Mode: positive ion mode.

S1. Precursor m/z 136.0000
[58.9538 222]
[62.9485 37]
[71.0293 26]
[76.9281 26]
[76.9644 25]
[84.9599 89]
[99.9799 90]
[100.0241 46]
[112.9851 38]
[117.9905 999] (C4HNNaO2+ (loss of H2O))
[118.9920 21]
[120.9884 23]
[121.9850 45] (C3HNNaO3+ (loss of CH2))
[136.0011 858] (C4H3NNaO3+ (precursor))
Assignment: Ion formula C4H3NNaO3+; adduct and structure open. Possibly formed in the source. (p = 0.92). RT 0.3 min.

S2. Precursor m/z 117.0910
[56.9653 230]
[58.0656 43]
[59.0496 999] (C3H7O+ (loss of C3H6O))
[59.0734 56]
[60.0529 24]
[76.0178 34]
[82.0178 24]
[85.0230 27]
[91.0229 24]
[96.0332 61]
[100.0243 21]
[105.0386 197]
[114.0439 47]
[115.0067 29]
Assignment: Ion formula C6H13O2+; adduct and structure open. (p = 0.99). RT 0.6 min.

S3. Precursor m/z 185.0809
[55.0183 41]
[83.0857 28]
[84.9598 224]
[93.0699 70] (C7H9+ (loss of C2H4O4))
[97.0648 164]
[102.9703 45]
[111.0805 143] (C7H11O+ (loss of C2H2O3))
[117.9797 40]
[121.0648 20] (C8H9O+ (loss of CH2O2 + H2O))
[125.0598 196] (C7H9O2+ (loss of C2H4O2))
[139.0754 999] (C8H11O2+ (loss of CH2O2))
[140.0788 45]
[143.9969 45]
[167.0704 567] (C9H11O3+ (loss of H2O))
[168.0741 32]
[185.0807 34] (C9H13O4+ (precursor))
Assignment: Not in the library, but it fragments like Tropic acid (O=C(O)C(CO)c1ccccc1) offset by +18.0106 = +H2O. Ion formula C9H13O4+. The scaffold is a hypothesis. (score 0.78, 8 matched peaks). RT 1.5 min.

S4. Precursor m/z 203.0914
[55.0182 37]
[62.0606 22]
[80.9481 20]
[83.0856 30]
[93.0699 109] (C7H9+ (loss of C2H6O5))
[97.0649 47] (C6H9O+ (loss of C3H6O4))
[111.0806 159] (C7H11O+ (loss of C2H4O4))
[121.0648 49] (C8H9O+ (loss of CH6O4))
[125.0598 91] (C7H9O2+ (loss of C2H6O3))
[139.0755 999] (C8H11O2+ (loss of CH2O2 + H2O))
[140.0788 43]
[167.0705 439] (C9H11O3+ (loss of 2 H2O))
[185.0813 51] (C9H13O4+ (loss of H2O))
Assignment: Ion C9H15O5+, likely [M+H]+ of C9H14O5; structure open. (p = 0.88). RT 1.5 min.

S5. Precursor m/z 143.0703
[55.0183 22]
[55.0547 25]
[56.9653 29]
[67.0545 26]
[69.0702 999] (C5H9+ (loss of C2H2O3))
[70.0735 35]
[73.0650 151] (C4H9O+ (loss of C3H2O2))
[79.0181 84] (C5H3O+ (loss of C2H8O2))
[79.0544 228] (C6H7+ (loss of CH2O2 + H2O))
[81.0336 69] (C5H5O+ (loss of C2H6O2))
[84.9598 548]
[88.0232 51]
[97.0648 170] (C6H9O+ (loss of CH2O2))
[102.9703 119]
[119.9877 25]
[120.9808 56]
[125.0597 33]
[143.0704 190] (C7H11O3+ (precursor))
Assignment: Ion formula C7H11O3+; adduct and structure open. (p = 1.00). RT 1.6 min.
Chance of each structure for C7H12O4 [M+H-H2O]+: pimelic acid, O=C(O)CCCCCC(=O)O: 0.34; none of these: 0.66

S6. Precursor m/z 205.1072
[67.0546 21] (C5H7+ (loss of C4H10O5))
[79.0544 93] (C6H7+ (loss of C3H10O5))
[81.0700 201] (C6H9+ (loss of C3H8O5))
[95.0856 282] (C7H11+ (loss of C2H6O5))
[105.0699 102] (C8H9+ (loss of CH8O5))
[109.0648 22] (C7H9O+ (loss of C2H8O4))
[123.0805 999] (C8H11O+ (loss of CH6O4))
[124.0839 43]
[133.0648 64] (C9H9O+ (loss of H8O4))
[137.0598 66]
[141.0910 139] (C8H13O2+ (loss of CH2O2 + H2O))
[151.0755 832] (C9H11O2+ (loss of 3 H2O))
[152.0788 50]
[169.0861 114] (C9H13O3+ (loss of 2 H2O))
[187.0966 93] (C9H15O4+ (loss of H2O))
Assignment: Level 3: related to the [M+H]+ ion of Hydroxysebacic acid, O=C(O)CCCCCCC(O)CC(=O)O, with -CH2 (-14.0157 Da). Formula C9H16O5, [M+H]+. Most simply one CH2 fewer (demethylated form or lower homolog), position undetermined. Treat the relationship as a lead only. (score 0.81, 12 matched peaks). RT 1.7 min.

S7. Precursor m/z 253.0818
[82.9451 39]
[165.0182 151] (C8H5O4+ (loss of C3H8N2O))
[178.0499 560] (C9H8NO3+ (loss of C2H5NO2))
[192.0807 83]
[195.0995 28]
[196.0606 999] (C9H10NO4+ (loss of C2H3NO))
[197.0635 42]
[209.0926 53] (C10H13N2O3+ (loss of CO2))
[221.0559 503] (C10H9N2O4+ (loss of CH4O))
[230.8816 38]
[253.0813 30] (C11H13N2O5+ (precursor))
Assignment: Ion C11H13N2O5+, likely [M+H]+ of C11H12N2O5; structure open. Likely class: Benzene and substituted derivatives. (p = 0.93). RT 1.8 min.

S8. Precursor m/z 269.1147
[69.0702 93] (C5H9+)
[80.9481 124]
[81.0702 27]
[82.9451 25]
[84.9598 56]
[98.9843 268]
[123.0416 174] (C5H8NaO2+ (loss of C10H10O))
[148.1353 25]
[167.0470 999] (C10H8NaO+ (loss of C5H10O2))
[168.0498 29]
[181.0834 349] (C8H14NaO3+ (loss of C7H4))
[208.1314 27]
[233.1174 33]
[240.8604 27]
[250.1403 23]
[251.1279 38]
[254.1734 27]
[269.1135 113] (C15H18NaO3+ (precursor))
Assignment: Ion formula C15H18NaO3+; adduct and structure open. Another ion of the same compound would help confirm this. (p = 0.98). RT 1.8 min.

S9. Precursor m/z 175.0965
[55.0548 179] (C4H7+ (loss of C4H8O4))
[69.0702 143] (C5H9+ (loss of C3H6O4))
[74.9311 22]
[83.0857 999] (C6H11+ (loss of C2H4O4))
[84.0891 36]
[87.0442 22]
[87.0805 26] (C5H11O+ (loss of C3H4O3))
[92.9004 23]
[111.0806 406] (C7H11O+ (loss of CH2O2 + H2O))
[112.0839 20]
[129.0910 83] (C7H13O2+ (loss of CH2O2))
[133.9270 23]
[139.0755 44] (C8H11O2+ (loss of 2 H2O))
[151.9376 80]
[157.0861 128] (C8H13O3+ (loss of H2O))
[175.0967 291] (C8H15O4+ (precursor))
Assignment: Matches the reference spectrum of Suberic acid. Formula C8H14O4, ion [M+H]+, structure OC(=O)CCCCCCC(=O)O. Shorthand FA 8:1;O2. Compound class: Fatty Acyls. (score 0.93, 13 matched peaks). RT 2.0 min.

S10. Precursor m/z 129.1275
[55.0548 340] (C4H7+ (loss of C4H10O))
[57.0704 22]
[59.0496 148] (C3H7O+ (loss of C5H10))
[69.0702 999] (C5H9+ (loss of C3H8O))
[70.0735 35]
[73.0651 37]
[83.0857 134] (C6H11+ (loss of C2H6O))
[88.9527 26]
[129.1274 22] (C8H17O+ (precursor))
Assignment: Ion C8H17O+, likely [M+H]+ of C8H16O; structure open. (p = 0.94). RT 2.1 min.
Chance of each structure for C8H16O [M+H]+: 1-Octen-3-ol, C=CC(O)CCCCC: 0.11; 2,5-dimethylhexanal, CC(C)CCC(C)C=O: 0.04; 2-methylheptanal, CCCCCC(C)C=O: 0.03; none of these: 0.82

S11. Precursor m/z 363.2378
[67.0547 121] (C5H7+)
[81.0701 112] (C6H9+)
[89.0599 112] (C4H9O2+)
[93.0700 152] (C7H9+)
[99.0804 123] (C6H11O+)
[107.0856 127] (C8H11+)
[135.0804 160] (C9H11O+)
[149.0960 214] (C10H13O+)
[161.0964 125] (C11H13O+)
[165.1278 595] (C11H17O+ (loss of C7H18O6))
[177.0914 297] (C11H13O2+ (loss of C7H22O5))
[181.0862 181] (C10H13O3+ (loss of C8H22O4))
[195.1017 299] (C11H15O3+ (loss of C7H20O4))
[245.1897 166] (C17H25O+ (loss of CH10O6))
[273.1859 322] (C18H25O2+ (loss of H10O5))
[291.1952 999] (C18H27O3+ (loss of H8O4))
[292.1989 162]
[309.2071 216] (C18H29O4+ (loss of 3 H2O))
Assignment: Ion C18H35O7+, likely [M+H]+ of C18H34O7; structure open. (p = 0.98). RT 2.5 min.

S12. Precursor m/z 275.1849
[57.0704 114] (C4H9+)
[71.0858 199] (C5H11+)
[79.0545 283] (C6H7+ (loss of C8H20O5))
[81.0701 101] (C6H9+ (loss of C8H18O5))
[95.0856 264] (C7H11+ (loss of C7H16O5))
[97.0649 187] (C6H9O+ (loss of C8H18O4))
[99.0805 279] (C6H11O+ (loss of C8H16O4))
[109.1013 133] (C8H13+ (loss of C6H14O5))
[113.0597 150] (C6H9O2+ (loss of C8H18O3))
[119.0856 161] (C9H11+ (loss of C5H16O5))
[123.0805 111] (C8H11O+ (loss of C6H16O4))
[125.0599 127] (C7H9O2+ (loss of C7H18O3))
[137.0962 181] (C9H13O+ (loss of C5H14O4))
[155.1067 278] (C9H15O2+ (loss of C5H12O3))
[175.1483 260] (C13H19+ (loss of CH8O5))
[193.1588 999] (C13H21O+ (loss of CH6O4))
[221.1539 749] (C14H21O2+ (loss of 3 H2O))
[239.1643 367] (C14H23O3+ (loss of 2 H2O))
Assignment: Ion C14H27O5+, likely [M+H]+ of C14H26O5; structure open. (p = 0.98). RT 2.6 min.

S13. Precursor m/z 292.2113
[71.0860 86] (C5H11+)
[79.0546 113] (C6H7+)
[81.0701 83] (C6H9+)
[85.1013 83] (C6H13+)
[95.0855 147] (C7H11+ (loss of C7H19NO5))
[97.0648 115] (C6H9O+ (loss of C8H21NO4))
[99.0806 211] (C6H11O+ (loss of C8H19NO4))
[113.0597 84] (C6H9O2+ (loss of C8H21NO3))
[113.0962 108] (C7H13O+ (loss of C7H17NO4))
[119.0857 98] (C9H11+ (loss of C5H19NO5))
[123.0803 110] (C8H11O+ (loss of C6H19NO4))
[137.0961 105] (C9H13O+ (loss of C5H17NO4))
[155.1068 243] (C9H15O2+ (loss of C5H15NO3))
[175.1480 140] (C13H19+ (loss of CH11NO5))
[193.1588 700] (C13H21O+ (loss of CH9NO4))
[221.1538 999] (C14H21O2+ (loss of H9NO3))
[239.1642 977] (C14H23O3+ (loss of 2 H2O + NH3))
[257.1751 150] (C14H25O4+ (loss of H2O + NH3))
Assignment: Ion C14H30NO5+, likely [M+NH4]+ of C14H26O5; structure open. (p = 0.99). RT 2.6 min.

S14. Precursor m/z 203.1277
[55.0547 81] (C4H7+ (loss of C6H12O4))
[67.0546 81] (C5H7+ (loss of C5H12O4))
[69.0702 390] (C5H9+ (loss of C5H10O4))
[79.0543 90] (C6H7+ (loss of C4H12O4))
[81.0700 394] (C6H9+ (loss of C4H10O4))
[83.0493 95] (C5H7O+ (loss of C5H12O3))
[93.0700 240] (C7H9+ (loss of C3H10O4))
[95.0855 170] (C7H11+ (loss of C3H8O4))
[97.0649 163] (C6H9O+ (loss of C4H10O3))
[97.1013 246] (C7H13+ (loss of C3H6O4))
[111.1168 140] (C8H15+ (loss of C2H4O4))
[121.1012 783] (C9H13+ (loss of CH6O4))
[131.0857 89] (C10H11+ (loss of H8O4))
[139.1118 999] (C9H15O+ (loss of CH2O2 + H2O))
[147.1173 76]
[149.0962 77] (C10H13O+ (loss of 3 H2O))
[189.0436 81]
[203.1279 504] (C10H19O4+ (precursor))
Assignment: Sebacic acid, C10H18O4, [M+H]+, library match (level 2). SMILES O=C(O)CCCCCCCCC(=O)O No standard was run, so an isomer is possible. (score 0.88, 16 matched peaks). RT 2.6 min.

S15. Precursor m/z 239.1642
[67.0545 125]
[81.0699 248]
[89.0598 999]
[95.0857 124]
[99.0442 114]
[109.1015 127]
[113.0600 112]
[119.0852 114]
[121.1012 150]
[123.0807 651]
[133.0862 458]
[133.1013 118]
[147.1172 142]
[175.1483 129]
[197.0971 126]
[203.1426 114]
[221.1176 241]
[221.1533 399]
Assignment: No confident match or formula. RT 2.7 min.

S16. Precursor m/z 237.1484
[67.0548 85] (C5H7+ (loss of C9H14O3))
[79.0546 123] (C6H7+ (loss of C8H14O3))
[85.0288 40] (C4H5O2+ (loss of C10H16O))
[93.0702 80] (C7H9+ (loss of C7H12O3))
[95.0492 65] (C6H7O+ (loss of C8H14O2))
[95.0854 60] (C7H11+ (loss of C7H10O3))
[107.0494 110] (C7H7O+ (loss of C7H14O2))
[107.0859 70] (C8H11+ (loss of C6H10O3))
[109.1014 103] (C8H13+ (loss of C6H8O3))
[121.0650 113] (C8H9O+ (loss of C6H12O2))
[121.1014 41] (C9H13+ (loss of C5H8O3))
[159.1173 41] (C12H15+ (loss of C2H6O3))
[179.1055 75]
[191.1432 788] (C13H19O+ (loss of CH2O2))
[195.1384 113] (C12H19O2+ (loss of C2H2O))
[197.0975 86]
[219.1374 222] (C14H19O2+ (loss of H2O))
[237.1483 999] (C14H21O3+ (precursor))
Assignment: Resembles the [M+H-H2O]+ spectrum of 5-(6-Methyl-6-hydroxyheptyl)furan-2(5H)-one (CC(C)(O)CCCCCC1C=CC(=O)O1, m/z 195.1380); the precursor differs by +C2H2O. That gives C14H21O3+. The scaffold is a hypothesis. RT 2.7 min.

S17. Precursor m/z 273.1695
[67.0546 95] (C5H7+)
[79.0545 61] (C6H7+ (loss of C8H18O5))
[93.0699 58] (C7H9+ (loss of C7H16O5))
[95.0857 110] (C7H11+ (loss of C7H14O5))
[107.0492 101] (C7H7O+ (loss of C7H18O4))
[109.1012 100] (C8H13+ (loss of C6H12O5))
[113.0233 67] (C5H5O3+ (loss of C9H20O2))
[135.1171 64] (C10H15+ (loss of C4H10O5))
[151.1121 67] (C10H15O+ (loss of C4H10O4))
[153.0545 83]
[155.1072 64] (C9H15O2+ (loss of C5H10O3))
[159.1171 59] (C12H15+ (loss of C2H10O5))
[191.1433 393] (C13H19O+ (loss of CH6O4))
[195.1382 166] (C12H19O2+ (loss of C2H6O3))
[219.1381 377] (C14H19O2+ (loss of 3 H2O))
[237.1487 999] (C14H21O3+ (loss of 2 H2O))
[238.1522 86]
[255.1590 85] (C14H23O4+ (loss of H2O))
Assignment: Ion C14H25O5+, likely [M+H]+ of C14H24O5; structure open. (p = 0.90). RT 2.7 min.

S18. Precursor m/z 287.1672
[81.0701 999] (C6H9+)
[83.0494 410] (C5H7O+)
[93.0700 639] (C7H9+ (loss of C8H18O3S))
[95.0857 355] (C7H11+ (loss of C8H16O3S))
[99.0441 345] (C5H7O2+ (loss of C10H20OS))
[101.0597 295] (C5H9O2+ (loss of C10H18OS))
[107.0857 377] (C8H11+ (loss of C7H16O3S))
[111.0265 419] (C6H7S+ (loss of C9H20O3))
[115.0214 264] (C5H7OS+ (loss of C10H20O2))
[119.0857 290] (C9H11+ (loss of C6H16O3S))
[125.0421 287] (C7H9S+ (loss of C8H18O3))
[133.0319 586] (C5H9O2S+ (loss of C10H18O))
[135.1169 669] (C10H15+ (loss of C5H12O3S))
[137.1326 394] (C10H17+ (loss of C5H10O3S))
[149.1327 277] (C11H17+ (loss of C4H10O3S))
[159.1170 331] (C12H15+ (loss of C3H12O3S))
[193.1051 328] (C12H17S+ (loss of C3H10O3))
[287.1675 673] (C15H27O3S+ (precursor))
Assignment: Ion formula probably C15H27O3S+. (p = 0.68). RT 2.8 min.

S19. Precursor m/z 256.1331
[91.0543 267] (C7H7+ benzyl/tropylium)
[95.0492 54] (C6H7O+ (loss of C10H11NO))
[102.0914 34]
[105.0336 999] (C7H5O+ benzoyl)
[106.0370 34]
[113.0598 34]
[117.0700 544] (C9H9+ (loss of C7H9NO2))
[118.0733 27]
[122.0601 39] (C7H8NO+ from *NC(=O)c1ccccc1)
[134.0965 267] (C9H12N+ (loss of C7H6O2))
[141.0548 90]
[238.1229 135] (C16H16NO+ (loss of H2O))
[239.1066 42] (C16H15O2+ (loss of NH3))
[256.1333 159] (C16H18NO2+ (precursor))
Assignment: N-Benzoyl-L-phenylalaninol, C16H17NO2, [M+H]+, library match (level 2). SMILES O=C(NC(CO)Cc1ccccc1)c1ccccc1 Stereochemistry is not determined. Belongs to Benzene and substituted derivatives. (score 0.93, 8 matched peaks). RT 2.8 min.

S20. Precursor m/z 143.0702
[56.9653 102]
[70.0129 145]
[79.0181 999] (C5H3O+ (loss of C2H8O2))
[84.9598 112]
[85.0397 32]
[88.0232 528]
[97.0284 25]
[100.1121 26]
[102.9702 26]
[114.1153 23]
Assignment: Ion formula C7H11O3+; adduct and structure open. Possibly formed in the source. (p = 0.96). RT 3.3 min.

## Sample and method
Source given for the study: environmental samples
Mass spectrometer: Q Exactive
Preparation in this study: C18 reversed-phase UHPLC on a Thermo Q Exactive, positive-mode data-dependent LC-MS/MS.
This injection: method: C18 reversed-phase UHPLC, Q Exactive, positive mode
Title: EMP 500 Metabolomics
Tags: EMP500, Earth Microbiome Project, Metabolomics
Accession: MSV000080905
